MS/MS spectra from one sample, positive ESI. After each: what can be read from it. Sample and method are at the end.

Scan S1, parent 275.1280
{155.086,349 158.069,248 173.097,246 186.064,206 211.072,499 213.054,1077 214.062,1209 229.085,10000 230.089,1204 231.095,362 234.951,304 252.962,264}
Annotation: Ion C16H19O4+, likely [M+H]+ of C16H18O4; structure open. Estimated probability 0.98. Eluted at 4.9 min.
Peak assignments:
  m/z 229.085 C14H13O3+ (loss of C2H6O)
  m/z 213.054 C13H9O3+ (loss of C3H10O)
Chance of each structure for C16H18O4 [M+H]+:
  CCOC(C)(C)C=Cc1cc2ccc(=O)oc2cc1O (in silico) (0.06)
  CCOC(C)(C)C1Cc2cc3ccc(=O)oc3cc2O1 (in silico) (0.05)
  CCOC1Cc2cc3ccc(=O)oc3cc2OC1(C)C (in silico) (0.03)
  other (0.86)

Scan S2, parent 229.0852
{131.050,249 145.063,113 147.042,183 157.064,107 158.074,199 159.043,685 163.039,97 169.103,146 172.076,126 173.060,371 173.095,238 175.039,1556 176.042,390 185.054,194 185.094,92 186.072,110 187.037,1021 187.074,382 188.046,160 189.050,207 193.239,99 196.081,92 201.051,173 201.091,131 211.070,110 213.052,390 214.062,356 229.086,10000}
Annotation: Ion C14H13O3+, likely [M+H]+ of C14H12O3; structure open. Estimated probability 0.95. Eluted at 4.5 min.
Peak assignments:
  m/z 229.086 precursor
  m/z 213.052 C13H9O3+ (loss of CH4)
  m/z 201.091 C13H13O2+ (loss of CO)
  m/z 187.074 C12H11O2+ (loss of C2H2O)
  m/z 187.037 C11H7O3+ (loss of C3H6)
  m/z 175.039 C10H7O3+ (loss of C4H6)
  m/z 173.095 C12H13O+ (loss of C2O2)
  m/z 173.060 C11H9O2+ (loss of C3H4O)
  m/z 163.039 C9H7O3+ (loss of C5H6)
  m/z 159.043 C10H7O2+ (loss of C4H6O)
  m/z 157.064 C11H9O+ (loss of C3H4O2)
  m/z 131.050 C9H7O+ (loss of C5H6O2)
Chance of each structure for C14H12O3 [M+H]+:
  Seselin, CC1(C)C=Cc2c(ccc3ccc(=O)oc23)O1 (0.19)
  Xanthyletin, CC1(C)C=Cc2cc3ccc(=O)oc3cc2O1 (0.11)
  other (0.70)

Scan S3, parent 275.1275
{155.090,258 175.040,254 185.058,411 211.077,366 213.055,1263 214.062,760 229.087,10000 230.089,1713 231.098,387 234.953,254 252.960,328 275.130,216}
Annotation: Ion C16H19O4+, likely [M+H]+ of C16H18O4; structure open. Class: Coumarins and derivatives. Estimated probability 0.98. Eluted at 4.9 min.
Peak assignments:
  m/z 275.130 precursor
  m/z 229.087 C14H13O3+ (loss of C2H6O)
  m/z 213.055 C13H9O3+ (loss of C3H10O)
  m/z 185.058 C12H9O2+ (loss of C4H10O2)
Chance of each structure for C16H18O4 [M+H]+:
  CCOC(C)(C)C=Cc1cc2ccc(=O)oc2cc1O (in silico) (0.06)
  CCOC(C)(C)C1Cc2cc3ccc(=O)oc3cc2O1 (in silico) (0.05)
  CCOC1Cc2cc3ccc(=O)oc3cc2OC1(C)C (in silico) (0.03)
  other (0.86)

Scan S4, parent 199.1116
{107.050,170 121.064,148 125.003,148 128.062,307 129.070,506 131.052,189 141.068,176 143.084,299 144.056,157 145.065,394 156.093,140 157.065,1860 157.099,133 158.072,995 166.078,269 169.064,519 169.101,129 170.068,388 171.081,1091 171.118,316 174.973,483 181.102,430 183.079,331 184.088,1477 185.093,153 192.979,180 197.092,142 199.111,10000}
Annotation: The ion is C14H15O+. Estimated probability 1.00. Eluted at 4.6 min.
Peak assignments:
  m/z 199.111 precursor
  m/z 183.079 C13H11O+ (loss of CH4)
  m/z 181.102 C14H13+ (loss of H2O)
  m/z 171.118 C13H15+ (loss of CO)
  m/z 171.081 C12H11O+ (loss of C2H4)
  m/z 169.101 C13H13+ (loss of CH2O)
  m/z 169.064 C12H9O+ (loss of C2H6)
  m/z 157.065 C11H9O+ (loss of C3H6)
  m/z 145.065 C10H9O+ (loss of C4H6)
  m/z 143.084 C11H11+ (loss of C3H4O)
  m/z 129.070 C10H9+ (loss of C4H6O)
  m/z 121.064 C8H9O+ (loss of C6H6)

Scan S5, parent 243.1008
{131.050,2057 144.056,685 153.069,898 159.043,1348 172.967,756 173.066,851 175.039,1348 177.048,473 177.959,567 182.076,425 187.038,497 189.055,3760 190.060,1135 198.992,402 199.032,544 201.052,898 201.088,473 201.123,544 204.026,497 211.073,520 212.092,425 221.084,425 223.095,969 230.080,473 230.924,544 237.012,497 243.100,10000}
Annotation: The ion is C15H15O3+. Estimated probability 0.99. Eluted at 5.2 min.
Peak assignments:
  m/z 243.100 precursor
  m/z 211.073 C14H11O2+ (loss of CH4O)
  m/z 189.055 C11H9O3+ (loss of C4H6)
  m/z 187.038 C11H7O3+ (loss of C4H8)
  m/z 175.039 C10H7O3+ (loss of C5H8)
  m/z 159.043 C10H7O2+ (loss of C5H8O)
  m/z 153.069 C12H9+ (loss of C3H6O3)
  m/z 131.050 C9H7O+

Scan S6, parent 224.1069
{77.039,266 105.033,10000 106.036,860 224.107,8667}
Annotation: The ion is C15H14NO+. Estimated probability 1.00. Eluted at 4.7 min.
Peak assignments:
  m/z 224.107 precursor
  m/z 105.033 C7H5O+

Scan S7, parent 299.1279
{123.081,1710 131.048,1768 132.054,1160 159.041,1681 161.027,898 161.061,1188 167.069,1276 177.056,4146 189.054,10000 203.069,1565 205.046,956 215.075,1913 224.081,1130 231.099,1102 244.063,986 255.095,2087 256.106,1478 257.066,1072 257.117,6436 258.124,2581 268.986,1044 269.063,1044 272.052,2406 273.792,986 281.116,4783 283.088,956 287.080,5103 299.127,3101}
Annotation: The ion is C18H19O4+. Estimated probability 0.98. Eluted at 5.2 min.
Peak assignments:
  m/z 299.127 precursor
  m/z 281.116 C18H17O3+ (loss of H2O)
  m/z 257.117 C16H17O3+ (loss of C2H2O)
  m/z 203.069 C12H11O3+ (loss of C6H8O)
  m/z 189.054 C11H9O3+
  m/z 177.056 C10H9O3+
  m/z 167.069 C9H11O3+
  m/z 161.061 C10H9O2+
  m/z 131.048 C9H7O+
  m/z 123.081 C8H11O+

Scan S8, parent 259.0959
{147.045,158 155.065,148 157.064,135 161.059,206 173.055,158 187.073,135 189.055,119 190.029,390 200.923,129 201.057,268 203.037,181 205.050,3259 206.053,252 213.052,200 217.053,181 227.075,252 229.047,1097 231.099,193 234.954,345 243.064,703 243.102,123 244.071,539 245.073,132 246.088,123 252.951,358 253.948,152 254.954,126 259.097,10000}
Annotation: The ion is C15H15O4+. Estimated probability 0.99. Eluted at 5.1 min.
Peak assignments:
  m/z 259.097 precursor
  m/z 243.064 C14H11O4+ (loss of CH4)
  m/z 205.050 C11H9O4+ (loss of C4H6)
  m/z 161.059 C10H9O2+ (loss of C5H6O2)
  m/z 157.064 C11H9O+
  m/z 147.045 C9H7O2+

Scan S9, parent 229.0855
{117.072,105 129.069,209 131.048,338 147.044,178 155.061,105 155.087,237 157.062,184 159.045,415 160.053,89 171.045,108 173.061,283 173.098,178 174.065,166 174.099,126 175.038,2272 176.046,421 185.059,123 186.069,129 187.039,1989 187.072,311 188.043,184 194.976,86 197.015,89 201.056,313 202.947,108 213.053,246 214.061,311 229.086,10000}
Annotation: The ion is C14H13O3+. Estimated probability 1.00. Eluted at 4.5 min.
Peak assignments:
  m/z 229.086 precursor
  m/z 213.053 C13H9O3+ (loss of CH4)
  m/z 201.056 C12H9O3+ (loss of C2H4)
  m/z 187.039 C11H7O3+ (loss of C3H6)
  m/z 185.059 C12H9O2+ (loss of C2H4O)
  m/z 175.038 C10H7O3+ (loss of C4H6)
  m/z 173.061 C11H9O2+ (loss of C3H4O)
  m/z 171.045 C11H7O2+ (loss of C3H6O)
  m/z 155.087 C12H11+ (loss of C2H2O3)
  m/z 147.044 C9H7O2+ (loss of C5H6O)
  m/z 131.048 C9H7O+ (loss of C5H6O2)
  m/z 129.069 C10H9+

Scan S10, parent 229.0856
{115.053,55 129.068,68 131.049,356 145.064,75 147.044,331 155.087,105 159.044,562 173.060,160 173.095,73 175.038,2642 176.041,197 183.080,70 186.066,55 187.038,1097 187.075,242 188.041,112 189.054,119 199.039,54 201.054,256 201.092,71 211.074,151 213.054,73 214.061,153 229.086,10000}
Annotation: The ion is C14H13O3+. Estimated probability 1.00. Eluted at 4.8 min.
Peak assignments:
  m/z 229.086 precursor
  m/z 211.074 C14H11O2+ (loss of H2O)
  m/z 201.054 C12H9O3+ (loss of C2H4)
  m/z 189.054 C11H9O3+ (loss of C3H4)
  m/z 187.075 C12H11O2+ (loss of C2H2O)
  m/z 187.038 C11H7O3+ (loss of C3H6)
  m/z 175.038 C10H7O3+ (loss of C4H6)
  m/z 173.060 C11H9O2+ (loss of C3H4O)
  m/z 159.044 C10H7O2+ (loss of C4H6O)
  m/z 147.044 C9H7O2+ (loss of C5H6O)
  m/z 131.049 C9H7O+ (loss of C5H6O2)

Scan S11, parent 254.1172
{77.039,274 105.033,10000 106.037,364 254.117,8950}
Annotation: The ion is C16H16NO2+. Estimated probability 0.98. Eluted at 4.5 min.
Peak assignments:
  m/z 254.117 precursor
  m/z 105.033 C7H5O+

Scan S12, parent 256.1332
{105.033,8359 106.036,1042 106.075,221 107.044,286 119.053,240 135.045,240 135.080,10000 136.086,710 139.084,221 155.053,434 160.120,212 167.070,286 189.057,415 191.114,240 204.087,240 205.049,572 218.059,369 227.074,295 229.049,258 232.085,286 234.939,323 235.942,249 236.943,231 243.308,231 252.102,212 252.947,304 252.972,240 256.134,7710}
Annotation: The ion is C16H18NO2+. Class: Benzene and substituted derivatives. Estimated probability 1.00. Eluted at 4.7 min.
Peak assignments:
  m/z 256.134 precursor
  m/z 135.080 C9H11O+
  m/z 105.033 C7H5O+

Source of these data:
Organism or sample type: Citrus sinensis
Mass spectrometer: maXis 4G
Preparation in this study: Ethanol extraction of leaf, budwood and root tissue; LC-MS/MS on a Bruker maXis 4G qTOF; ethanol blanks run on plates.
Health: Sick
Extract: ethanol
Disease rating: 3
Strain: Parson Brown scion
Setting: orchard grove
Genotype: rootstock Sour Orange
Material: Roots
Title: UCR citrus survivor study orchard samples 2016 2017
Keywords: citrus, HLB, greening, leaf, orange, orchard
